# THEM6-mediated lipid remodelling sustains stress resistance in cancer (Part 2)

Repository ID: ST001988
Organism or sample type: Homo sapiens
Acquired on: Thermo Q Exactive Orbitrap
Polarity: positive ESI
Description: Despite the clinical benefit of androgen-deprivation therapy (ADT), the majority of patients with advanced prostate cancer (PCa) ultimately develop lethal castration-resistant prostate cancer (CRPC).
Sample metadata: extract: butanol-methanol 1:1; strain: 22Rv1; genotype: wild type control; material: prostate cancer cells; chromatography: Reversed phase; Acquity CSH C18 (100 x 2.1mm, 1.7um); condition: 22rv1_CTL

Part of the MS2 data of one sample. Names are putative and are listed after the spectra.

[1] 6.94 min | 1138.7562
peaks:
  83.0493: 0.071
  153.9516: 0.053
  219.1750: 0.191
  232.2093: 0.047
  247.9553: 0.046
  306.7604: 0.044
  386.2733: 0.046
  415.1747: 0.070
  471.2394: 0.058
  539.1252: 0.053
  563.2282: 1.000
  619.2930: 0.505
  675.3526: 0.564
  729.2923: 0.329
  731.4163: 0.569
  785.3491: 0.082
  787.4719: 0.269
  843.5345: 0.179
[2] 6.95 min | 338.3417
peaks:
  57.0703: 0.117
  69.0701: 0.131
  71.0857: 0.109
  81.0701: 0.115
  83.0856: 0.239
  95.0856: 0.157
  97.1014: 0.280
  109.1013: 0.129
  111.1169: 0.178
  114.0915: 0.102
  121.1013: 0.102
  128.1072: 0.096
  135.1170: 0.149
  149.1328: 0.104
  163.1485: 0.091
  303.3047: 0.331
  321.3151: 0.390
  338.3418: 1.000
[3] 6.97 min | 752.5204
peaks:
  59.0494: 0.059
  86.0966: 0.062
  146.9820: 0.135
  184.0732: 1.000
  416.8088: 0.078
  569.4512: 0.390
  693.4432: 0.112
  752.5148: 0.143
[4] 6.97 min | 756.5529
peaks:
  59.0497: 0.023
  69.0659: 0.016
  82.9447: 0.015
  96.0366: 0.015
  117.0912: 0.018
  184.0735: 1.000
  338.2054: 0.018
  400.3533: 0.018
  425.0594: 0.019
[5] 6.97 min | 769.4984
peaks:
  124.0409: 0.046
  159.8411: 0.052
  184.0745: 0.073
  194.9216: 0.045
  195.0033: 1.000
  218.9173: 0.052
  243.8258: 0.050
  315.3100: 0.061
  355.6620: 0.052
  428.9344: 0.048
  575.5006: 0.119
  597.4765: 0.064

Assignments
1 (1138.7562): Unknown.
2 (338.3417): Lipid FA 22:1 amide (C22H43NO, [M+H]+), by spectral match.
Assigned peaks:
- m/z 57.0703 C4H9+
- m/z 69.0701 C5H9+
- m/z 71.0857 C5H11+
- m/z 81.0701 C6H9+
- m/z 83.0856 C6H11+
- m/z 95.0856 C7H11+
- m/z 97.1014 C7H13+
- m/z 109.1013 C8H13+
- m/z 111.1169 C8H15+
- m/z 114.0915 C6H12NO+
- m/z 121.1013 C9H13+
- m/z 128.1072 C7H14NO+
- m/z 135.1170 C10H15+
- m/z 149.1328 C11H17+ (loss of C11H27NO)
- m/z 163.1485 C12H19+ (loss of C10H25NO)
- m/z 303.3047 C22H39+ (loss of H2O + NH3)
- m/z 321.3151 C22H41O+ (loss of NH3)
- m/z 338.3418 precursor
3 (752.5204): Ion formula C40H76NNaO8P+; adduct and structure open. Class: Glycerophospholipids. Estimated probability 0.98.
Assigned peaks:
- m/z 59.0494 C3H7O+
- m/z 86.0966 C5H12N+
- m/z 146.9820 C2H5NaO4P+
- m/z 752.5148 precursor
4 (756.5529): PC 34:3, C42H78NO8P, [M+H]+; phosphatidylcholine by its class-specific fragments. Only the total of carbons and double bonds is known.
Assigned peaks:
- m/z 184.0735 C5H15NO4P+
5 (769.4984): No confident match or formula.
